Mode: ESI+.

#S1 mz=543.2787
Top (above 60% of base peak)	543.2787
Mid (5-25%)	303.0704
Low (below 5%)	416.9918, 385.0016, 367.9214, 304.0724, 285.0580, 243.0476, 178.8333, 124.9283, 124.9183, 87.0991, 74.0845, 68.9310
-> Ion C25H44NaO11+, likely [M+Na]+ of C25H44O11; structure open. This ion alone may not settle the call. It comes off at 1119 s.
Annotated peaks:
  303.0704 = C10H16NaO9+
  543.2787 = precursor

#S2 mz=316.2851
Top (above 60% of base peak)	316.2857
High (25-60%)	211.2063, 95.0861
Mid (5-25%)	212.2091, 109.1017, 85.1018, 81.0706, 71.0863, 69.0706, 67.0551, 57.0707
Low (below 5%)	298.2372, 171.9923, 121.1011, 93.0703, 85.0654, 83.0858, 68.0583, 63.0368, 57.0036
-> The ion is C18H38NO3+. It comes off at 1101 s.
Annotated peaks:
  57.0707 = C4H9+
  67.0551 = C5H7+
  69.0706 = C5H9+
  71.0863 = C5H11+
  81.0706 = C6H9+
  83.0858 = C6H11+
  85.0654 = C5H9O+
  85.1018 = C6H13+
  93.0703 = C7H9+
  95.0861 = C7H11+
  109.1017 = C8H13+
  121.1011 = C9H13+
  211.2063 = C14H27O+
  316.2857 = precursor

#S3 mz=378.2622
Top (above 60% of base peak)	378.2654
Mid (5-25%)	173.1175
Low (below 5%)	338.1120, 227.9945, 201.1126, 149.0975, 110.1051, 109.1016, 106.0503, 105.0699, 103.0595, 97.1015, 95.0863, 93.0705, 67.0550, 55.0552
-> The ion is C20H37NNaO4+. This ion alone may not settle the call. It comes off at 1122 s.
Annotated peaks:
  55.0552 = C4H7+
  67.0550 = C5H7+
  93.0705 = C7H9+
  95.0863 = C7H11+
  97.1015 = C7H13+
  105.0699 = C8H9+
  106.0503 = C3H8NO3+
  109.1016 = C8H13+
  149.0975 = C10H13O+
  173.1175 = C9H17O3+
  201.1126 = C10H17O4+
  378.2654 = precursor

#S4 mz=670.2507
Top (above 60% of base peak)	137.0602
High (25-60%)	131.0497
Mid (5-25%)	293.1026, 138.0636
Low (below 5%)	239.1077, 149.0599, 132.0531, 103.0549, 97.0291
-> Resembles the [M+NH4]+ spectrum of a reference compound (O=C(C=Cc1ccccc1)OC1C(O)C(CO)OC(Oc2ccc(COC(=O)CC(O)(Cc3ccccc3)C(=O)O)cc2)C1O, m/z 640.2389); the precursor differs by +CH2O. Ion C34H40NO13+, neutral C34H36O13. Treat the relationship as a lead only. It comes off at 1095 s.
Annotated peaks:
  97.0291 = C5H5O2+
  103.0549 = C8H7+
  131.0497 = C9H7O+
  137.0602 = C8H9O2+
  149.0599 = C9H9O2+
  239.1077 = C16H15O2+
  293.1026 = C15H17O6+

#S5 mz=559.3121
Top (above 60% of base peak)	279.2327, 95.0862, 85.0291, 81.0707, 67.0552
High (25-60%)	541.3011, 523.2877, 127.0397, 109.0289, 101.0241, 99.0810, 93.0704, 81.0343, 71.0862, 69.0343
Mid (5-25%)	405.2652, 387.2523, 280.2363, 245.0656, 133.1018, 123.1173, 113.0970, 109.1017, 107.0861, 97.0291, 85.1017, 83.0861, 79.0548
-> The ion is C28H47O11+. It comes off at 1107 s.
Annotated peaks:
  67.0552 = C5H7+
  69.0343 = C4H5O+
  71.0862 = C5H11+
  79.0548 = C6H7+
  81.0343 = C5H5O+
  81.0707 = C6H9+
  83.0861 = C6H11+
  85.0291 = C4H5O2+
  85.1017 = C6H13+
  93.0704 = C7H9+
  95.0862 = C7H11+
  97.0291 = C5H5O2+
  99.0810 = C6H11O+
  101.0241 = C4H5O3+
  107.0861 = C8H11+
  109.0289 = C6H5O2+
  109.1017 = C8H13+
  113.0970 = C7H13O+
  123.1173 = C9H15+
  127.0397 = C6H7O3+
  133.1018 = C10H13+
  279.2327 = C18H31O2+
  405.2652 = C24H37O5+

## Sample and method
Organism: Cyrtopodium glutiniferum
MS platform: Q Exactive Plus
Study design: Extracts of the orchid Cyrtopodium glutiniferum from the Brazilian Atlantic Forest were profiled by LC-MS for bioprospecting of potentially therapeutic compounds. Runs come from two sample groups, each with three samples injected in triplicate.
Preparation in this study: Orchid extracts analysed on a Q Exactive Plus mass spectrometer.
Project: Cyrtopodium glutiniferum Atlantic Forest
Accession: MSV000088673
